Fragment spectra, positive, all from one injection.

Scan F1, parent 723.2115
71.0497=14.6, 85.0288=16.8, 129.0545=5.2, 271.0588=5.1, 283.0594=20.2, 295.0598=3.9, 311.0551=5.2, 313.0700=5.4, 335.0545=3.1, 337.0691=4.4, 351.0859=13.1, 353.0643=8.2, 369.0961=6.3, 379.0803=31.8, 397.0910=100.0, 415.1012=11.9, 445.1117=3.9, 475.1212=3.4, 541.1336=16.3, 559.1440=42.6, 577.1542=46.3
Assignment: C33H39O18+; most likely C33H38O18 as [M+H]+. No structure assigned. Likely class: Flavonoids. Eluted at 4.3 min.
Peaks:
- m/z 71.0497 C4H7O+
- m/z 85.0288 C4H5O2+
- m/z 129.0545 C6H9O3+
- m/z 283.0594 C16H11O5+
- m/z 311.0551 C17H11O6+
- m/z 351.0859 C20H15O6+
- m/z 397.0910 C21H17O8+
- m/z 541.1336 C27H25O12+ (C6H14O6 lost)
- m/z 559.1440 C27H27O13+ (C6H12O5 lost)
- m/z 577.1542 C27H29O14+ (C6H10O4 lost)

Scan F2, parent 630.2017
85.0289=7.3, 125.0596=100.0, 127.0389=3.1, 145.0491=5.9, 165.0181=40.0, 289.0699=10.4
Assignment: C27H36NO16+; most likely C27H32O16 as [M+NH4]+. No structure assigned. Eluted at 3.7 min.
Peaks:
- m/z 85.0289 C4H5O2+
- m/z 125.0596 C7H9O2+
- m/z 145.0491 C6H9O4+
- m/z 165.0181 C8H5O4+

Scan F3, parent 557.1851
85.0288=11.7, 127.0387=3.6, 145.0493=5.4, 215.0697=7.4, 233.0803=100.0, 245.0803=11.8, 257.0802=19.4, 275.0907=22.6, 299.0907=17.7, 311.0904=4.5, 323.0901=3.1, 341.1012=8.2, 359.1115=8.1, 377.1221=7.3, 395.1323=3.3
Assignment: C25H33O14+; most likely C25H32O14 as [M+H]+. No structure assigned. Eluted at 4.2 min.
Candidates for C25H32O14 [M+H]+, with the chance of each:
- CC(=O)c1c(C)cc2cc(O)cc(OC3OC(COC4OC(CO)C(O)C(O)C4O)C(O)C(O)C3O)c2c1O (in silico): 0.09
- CC(=O)c1c(C)cc2cc(OC3OC(CO)C(O)C(O)C3O)cc(OC3OC(CO)C(O)C(O)C3O)c2c1O: 0.08
- other: 0.83
Peaks:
- m/z 85.0288 C4H5O2+
- m/z 145.0493 C6H9O4+
- m/z 215.0697 C13H11O3+
- m/z 233.0803 C13H13O4+
- m/z 245.0803 C14H13O4+
- m/z 257.0802 C15H13O4+
- m/z 299.0907 C17H15O5+

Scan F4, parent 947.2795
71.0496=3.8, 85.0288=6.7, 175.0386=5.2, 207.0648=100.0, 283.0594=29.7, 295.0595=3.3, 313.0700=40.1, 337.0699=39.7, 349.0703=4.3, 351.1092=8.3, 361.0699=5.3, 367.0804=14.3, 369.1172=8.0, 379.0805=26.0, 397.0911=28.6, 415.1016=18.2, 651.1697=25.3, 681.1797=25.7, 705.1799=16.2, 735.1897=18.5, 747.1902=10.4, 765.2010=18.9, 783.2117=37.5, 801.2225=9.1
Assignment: C44H51O23+; most likely C44H50O23 as [M+H]+. No structure assigned. Eluted at 4.4 min.
Peaks:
- m/z 85.0288 C4H5O2+
- m/z 175.0386 C10H7O3+
- m/z 207.0648 C11H11O4+
- m/z 283.0594 C16H11O5+
- m/z 313.0700 C17H13O6+
- m/z 349.0703 C20H13O6+
- m/z 379.0805 C21H15O7+
- m/z 397.0911 C21H17O8+
- m/z 415.1016 C21H19O9+
- m/z 651.1697 C33H31O14+
- m/z 783.2117 C38H39O18+ (C6H12O5 lost)
- m/z 801.2225 C38H41O19+ (C6H10O4 lost)

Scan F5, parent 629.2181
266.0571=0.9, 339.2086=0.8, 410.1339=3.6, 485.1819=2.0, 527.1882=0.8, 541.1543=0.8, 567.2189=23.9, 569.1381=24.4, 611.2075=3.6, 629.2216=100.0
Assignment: Formula only (level 4): C26H31F3N6O9, [M+H]+. Eluted at 5.3 min.
Peaks:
- m/z 485.1819 C16H27F2N6O9+ (C10H5F lost)
- m/z 567.2189 C25H30F3N6O6+ (CH2O3 lost)
- m/z 569.1381 C23H22F3N5O9+•
- m/z 611.2075 C26H30F3N6O8+ (H2O lost)
- m/z 629.2216 precursor

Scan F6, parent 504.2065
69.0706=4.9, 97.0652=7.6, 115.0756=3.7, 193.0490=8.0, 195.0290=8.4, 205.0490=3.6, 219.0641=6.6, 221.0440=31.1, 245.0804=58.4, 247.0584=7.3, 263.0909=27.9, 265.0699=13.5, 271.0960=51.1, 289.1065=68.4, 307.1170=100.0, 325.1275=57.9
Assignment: C22H34NO12+; most likely C22H30O12 as [M+NH4]+. No structure assigned. Eluted at 4.0 min.
Peaks:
- m/z 69.0706 C5H9+
- m/z 97.0652 C6H9O+
- m/z 193.0490 C10H9O4+
- m/z 195.0290 C9H7O5+
- m/z 221.0440 C11H9O5+
- m/z 245.0804 C14H13O4+
- m/z 263.0909 C14H15O5+
- m/z 271.0960 C16H15O4+
- m/z 307.1170 C16H19O6+ (C6H15NO6 lost)

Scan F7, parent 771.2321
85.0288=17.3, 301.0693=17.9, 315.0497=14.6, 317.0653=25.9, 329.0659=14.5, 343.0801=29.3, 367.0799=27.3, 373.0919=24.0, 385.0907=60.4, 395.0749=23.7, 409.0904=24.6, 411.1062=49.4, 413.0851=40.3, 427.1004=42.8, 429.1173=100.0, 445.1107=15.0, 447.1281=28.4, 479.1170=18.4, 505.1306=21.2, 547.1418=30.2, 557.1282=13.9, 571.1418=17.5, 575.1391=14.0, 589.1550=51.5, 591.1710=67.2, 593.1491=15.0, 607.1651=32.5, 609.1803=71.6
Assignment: C34H43O20+; most likely C34H42O20 as [M+H]+. No structure assigned. Eluted at 4.4 min.
Peaks:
- m/z 85.0288 C4H5O2+
- m/z 315.0497 C16H11O7+
- m/z 317.0653 C16H13O7+
- m/z 329.0659 C17H13O7+
- m/z 373.0919 C19H17O8+
- m/z 429.1173 C22H21O9+
- m/z 447.1281 C22H23O10+
- m/z 575.1391 C27H27O14+ (C7H16O6 lost)
- m/z 589.1550 C28H29O14+ (C6H14O6 lost)
- m/z 591.1710 C28H31O14+ (C6H12O6 lost)
- m/z 593.1491 C27H29O15+ (C7H14O5 lost)
- m/z 607.1651 C28H31O15+ (C6H12O5 lost)
- m/z 609.1803 C28H33O15+ (C6H10O5 lost)

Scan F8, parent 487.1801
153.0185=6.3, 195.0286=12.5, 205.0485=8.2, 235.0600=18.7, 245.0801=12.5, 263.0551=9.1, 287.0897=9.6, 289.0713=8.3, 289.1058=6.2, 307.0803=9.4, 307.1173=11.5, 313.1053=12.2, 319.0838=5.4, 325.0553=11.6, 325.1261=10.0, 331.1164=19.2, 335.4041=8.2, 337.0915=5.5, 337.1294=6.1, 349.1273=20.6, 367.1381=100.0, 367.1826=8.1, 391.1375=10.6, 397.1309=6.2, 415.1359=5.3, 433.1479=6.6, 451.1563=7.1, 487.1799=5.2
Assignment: C22H31O12+; most likely C22H30O12 as [M+H]+. No structure assigned. Eluted at 3.4 min.
Peaks:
- m/z 153.0185 C7H5O4+
- m/z 195.0286 C9H7O5+
- m/z 235.0600 C12H11O5+
- m/z 263.0551 C13H11O6+
- m/z 307.1173 C16H19O6+ (C6H12O6 lost)
- m/z 325.0553 C14H13O9+ (C8H18O3 lost)
- m/z 337.0915 C16H17O8+ (C6H14O4 lost)
- m/z 337.1294 C17H21O7+ (C5H10O5 lost)
- m/z 367.1381 C18H23O8+ (C4H8O4 lost)
- m/z 487.1799 precursor

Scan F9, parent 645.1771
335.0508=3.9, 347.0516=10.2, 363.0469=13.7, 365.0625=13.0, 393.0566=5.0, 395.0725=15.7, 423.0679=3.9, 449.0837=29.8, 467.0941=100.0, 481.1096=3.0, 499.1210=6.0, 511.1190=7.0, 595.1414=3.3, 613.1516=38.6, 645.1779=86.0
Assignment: C29H34NaO15+; most likely C29H34O15 as [M+Na]+. No structure assigned. Likely class: Flavonoids. Eluted at 5.7 min.
Peaks:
- m/z 363.0469 C18H12NaO7+
- m/z 365.0625 C18H14NaO7+
- m/z 449.0837 C22H18NaO9+ (C7H16O6 lost)
- m/z 467.0941 C22H20NaO10+ (C7H14O5 lost)
- m/z 499.1210 C23H24NaO11+ (C6H10O4 lost)
- m/z 613.1516 C28H30NaO14+ (CH4O lost)
- m/z 645.1779 precursor

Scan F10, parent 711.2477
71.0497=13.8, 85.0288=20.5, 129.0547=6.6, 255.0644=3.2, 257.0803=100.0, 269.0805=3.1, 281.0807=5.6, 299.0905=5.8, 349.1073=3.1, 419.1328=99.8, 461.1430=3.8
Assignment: C33H43O17+; most likely C33H42O17 as [M+H]+. No structure assigned. Eluted at 5.1 min.
Candidates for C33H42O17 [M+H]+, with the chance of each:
- CC1OC(OCC2OC(Oc3cc(O)c4c(c3)OC(c3ccccc3)CC4=O)C(OC3OC(C)C(O)C(O)C3O)C(O)C2O)C(O)C(O)C1O: 0.18
- other: 0.82
Peaks:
- m/z 71.0497 C4H7O+
- m/z 85.0288 C4H5O2+
- m/z 129.0547 C6H9O3+
- m/z 257.0803 C15H13O4+
- m/z 281.0807 C17H13O4+
- m/z 419.1328 C21H23O9+

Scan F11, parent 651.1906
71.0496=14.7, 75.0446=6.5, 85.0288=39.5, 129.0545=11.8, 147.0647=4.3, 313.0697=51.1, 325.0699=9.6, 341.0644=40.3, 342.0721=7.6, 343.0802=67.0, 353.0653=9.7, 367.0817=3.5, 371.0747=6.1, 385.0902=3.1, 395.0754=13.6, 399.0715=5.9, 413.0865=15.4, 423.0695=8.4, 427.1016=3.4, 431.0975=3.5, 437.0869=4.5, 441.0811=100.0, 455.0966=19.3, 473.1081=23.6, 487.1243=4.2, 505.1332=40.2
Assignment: C30H35O16+; most likely C30H34O16 as [M+H]+. No structure assigned. Eluted at 5.7 min.
Peaks:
- m/z 71.0496 C4H7O+
- m/z 75.0446 C3H7O2+
- m/z 85.0288 C4H5O2+
- m/z 129.0545 C6H9O3+
- m/z 147.0647 C6H11O4+
- m/z 353.0653 C19H13O7+
- m/z 395.0754 C21H15O8+
- m/z 399.0715 C20H15O9+
- m/z 413.0865 C21H17O9+
- m/z 441.0811 C22H17O10+
- m/z 455.0966 C23H19O10+ (C7H16O6 lost)
- m/z 473.1081 C23H21O11+ (C7H14O5 lost)
- m/z 487.1243 C24H23O11+ (C6H12O5 lost)
- m/z 505.1332 C24H25O12+ (C6H10O4 lost)

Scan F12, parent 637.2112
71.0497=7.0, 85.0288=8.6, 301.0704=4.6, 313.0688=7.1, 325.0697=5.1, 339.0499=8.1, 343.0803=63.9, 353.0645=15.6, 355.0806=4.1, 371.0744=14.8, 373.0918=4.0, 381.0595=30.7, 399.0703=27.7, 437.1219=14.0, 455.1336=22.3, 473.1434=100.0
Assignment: C30H37O15+; most likely C30H36O15 as [M+H]+. No structure assigned. Eluted at 5.7 min.
Peaks:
- m/z 71.0497 C4H7O+
- m/z 85.0288 C4H5O2+
- m/z 301.0704 C16H13O6+
- m/z 339.0499 C18H11O7+
- m/z 355.0806 C19H15O7+
- m/z 373.0918 C19H17O8+
- m/z 399.0703 C20H15O9+
- m/z 455.1336 C24H23O9+ (C6H14O6 lost)
- m/z 473.1434 C24H25O10+ (C6H12O5 lost)

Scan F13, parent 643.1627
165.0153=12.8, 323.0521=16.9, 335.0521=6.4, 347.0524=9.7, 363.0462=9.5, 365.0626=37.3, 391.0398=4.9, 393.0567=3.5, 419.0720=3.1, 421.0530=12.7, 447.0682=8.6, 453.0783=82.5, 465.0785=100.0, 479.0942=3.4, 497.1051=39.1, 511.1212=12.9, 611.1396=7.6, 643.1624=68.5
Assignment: C29H32NaO15+; most likely C29H32O15 as [M+Na]+. No structure assigned. Eluted at 5.6 min.
Peaks:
- m/z 165.0153 C6H6NaO4+
- m/z 323.0521 C16H12NaO6+
- m/z 335.0521 C17H12NaO6+
- m/z 347.0524 C18H12NaO6+
- m/z 365.0626 C18H14NaO7+
- m/z 421.0530 C20H14NaO9+
- m/z 447.0682 C22H16NaO9+ (C7H16O6 lost)
- m/z 453.0783 C21H18NaO10+ (C8H14O5 lost)
- m/z 465.0785 C22H18NaO10+ (C7H14O5 lost)
- m/z 497.1051 C23H22NaO11+ (C6H10O4 lost)
- m/z 511.1212 C24H24NaO11+ (C5H8O4 lost)
- m/z 643.1624 precursor

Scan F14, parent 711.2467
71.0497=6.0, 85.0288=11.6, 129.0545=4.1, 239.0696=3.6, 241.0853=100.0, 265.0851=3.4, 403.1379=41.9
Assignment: C33H43O17+; most likely C33H42O17 as [M+H]+. No structure assigned. Eluted at 4.6 min.
Peaks:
- m/z 71.0497 C4H7O+
- m/z 85.0288 C4H5O2+
- m/z 129.0545 C6H9O3+
- m/z 241.0853 C15H13O3+

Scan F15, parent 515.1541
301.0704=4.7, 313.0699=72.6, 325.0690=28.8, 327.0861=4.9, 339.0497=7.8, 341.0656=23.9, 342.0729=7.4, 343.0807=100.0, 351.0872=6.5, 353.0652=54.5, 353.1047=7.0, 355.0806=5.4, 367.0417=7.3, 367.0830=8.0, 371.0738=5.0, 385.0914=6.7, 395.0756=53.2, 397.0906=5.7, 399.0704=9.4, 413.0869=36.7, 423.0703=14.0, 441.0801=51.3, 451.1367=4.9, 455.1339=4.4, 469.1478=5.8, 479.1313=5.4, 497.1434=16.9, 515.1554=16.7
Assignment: C26H27O11+; most likely C26H26O11 as [M+H]+. No structure assigned. Eluted at 6.7 min.
Peaks:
- m/z 301.0704 C16H13O6+
- m/z 327.0861 C18H15O6+ (C8H12O5 lost)
- m/z 339.0497 C18H11O7+ (C8H16O4 lost)
- m/z 341.0656 C18H13O7+ (C8H14O4 lost)
- m/z 343.0807 C18H15O7+ (C8H12O4 lost)
- m/z 351.0872 C20H15O6+ (C6H12O5 lost)
- m/z 353.0652 C19H13O7+ (C7H14O4 lost)
- m/z 355.0806 C19H15O7+ (C7H12O4 lost)
- m/z 385.0914 C20H17O8+ (C6H10O3 lost)
- m/z 395.0756 C21H15O8+ (C5H12O3 lost)
- m/z 399.0704 C20H15O9+ (C6H12O2 lost)
- m/z 413.0869 C21H17O9+ (C5H10O2 lost)
- m/z 455.1339 C24H23O9+ (C2H4O2 lost)
- m/z 497.1434 C26H25O10+ (H2O lost)
- m/z 515.1554 precursor

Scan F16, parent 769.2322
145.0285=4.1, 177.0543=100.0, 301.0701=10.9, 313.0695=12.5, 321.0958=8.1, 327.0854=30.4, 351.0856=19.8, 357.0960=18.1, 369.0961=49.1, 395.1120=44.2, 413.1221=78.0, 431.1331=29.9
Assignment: C38H41O17+; most likely C38H40O17 as [M+H]+. No structure assigned. Likely class: Flavonoids. Eluted at 5.4 min.
Peaks:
- m/z 145.0285 C9H5O2+
- m/z 177.0543 C10H9O3+
- m/z 301.0701 C16H13O6+
- m/z 351.0856 C20H15O6+
- m/z 395.1120 C22H19O7+
- m/z 431.1331 C22H23O9+

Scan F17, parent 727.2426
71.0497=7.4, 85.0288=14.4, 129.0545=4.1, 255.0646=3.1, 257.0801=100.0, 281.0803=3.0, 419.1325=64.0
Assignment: C33H43O18+; most likely C33H42O18 as [M+H]+. No structure assigned. Eluted at 4.5 min.
Peaks:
- m/z 71.0497 C4H7O+
- m/z 85.0288 C4H5O2+
- m/z 129.0545 C6H9O3+
- m/z 257.0801 C15H13O4+

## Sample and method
Organism or sample type: Senna alexandrina
Instrument: Orbitrap Fusion
Material: stem
Setting: botanical garden, adult live plants
Title: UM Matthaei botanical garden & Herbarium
